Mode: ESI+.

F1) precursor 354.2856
59.050	21	C3H7O+
87.045	10	C4H7O2+
103.076	100	C5H11O2+
104.079	4
175.133	7	C9H19O3+
Call: C17H40NO6+; most likely C17H36O6 as [M+NH4]+. No structure assigned. Likely class: Organooxygen compounds. Observed at 394 s.
Possible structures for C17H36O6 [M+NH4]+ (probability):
  CCCCOCCOCCOCOCCOCCOCCCC (0.42)
  none of these (0.58)

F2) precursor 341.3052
57.034	11	C3H5O+
57.071	32	C4H9+
67.055	7	C5H7+
69.071	7	C5H9+
71.086	35	C5H11+
81.071	13	C6H9+
83.086	9	C6H11+
85.102	21	C6H13+
91.932	4
95.086	20	C7H11+
97.102	8	C7H13+
103.076	2	C5H11O2+
109.102	9	C8H13+
111.117	4	C8H15+
123.117	5	C9H15+
285.280	2	C18H37O2+ (C3H4O lost)
301.141	24
341.305	100	C21H41O3+ (precursor)
Call: Composition C21H41O3+; not identified further. May be an in-source fragment. Observed at 395 s.

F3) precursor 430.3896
57.071	9	C4H9+
59.050	5	C3H7O+
59.061	6
71.086	11	C5H11+
81.071	9	C6H9+
85.065	8	C5H9O+
85.102	8	C6H13+
90.977	6
91.932	7
95.086	6	C7H11+
98.097	33	C6H12N+
116.107	9	C6H14NO+
156.138	32	C9H18NO+
174.149	97	C9H20NO2+
175.152	6
297.279	30	C19H37O2+
298.281	6
430.389	100	C25H52NO4+ (precursor)
Call: C25H52NO4+; most likely C25H51NO4 as [M+H]+. No structure assigned. Likely class: Fatty Acyls. Observed at 395 s.
Possible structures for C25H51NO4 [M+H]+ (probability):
  CCCCCCCCCCCCCCCC(=O)OC(C)CN(CC(C)O)CC(C)O (in silico) (0.19)
  none of these (0.81)

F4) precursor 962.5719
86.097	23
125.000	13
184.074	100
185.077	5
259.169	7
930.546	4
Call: No confident match or formula. Observed at 395 s.

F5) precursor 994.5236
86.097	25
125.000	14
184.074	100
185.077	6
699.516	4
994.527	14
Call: Unassigned. Observed at 395 s.

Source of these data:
Organism: Homo sapiens
MS platform: Q-Exactive
Preparation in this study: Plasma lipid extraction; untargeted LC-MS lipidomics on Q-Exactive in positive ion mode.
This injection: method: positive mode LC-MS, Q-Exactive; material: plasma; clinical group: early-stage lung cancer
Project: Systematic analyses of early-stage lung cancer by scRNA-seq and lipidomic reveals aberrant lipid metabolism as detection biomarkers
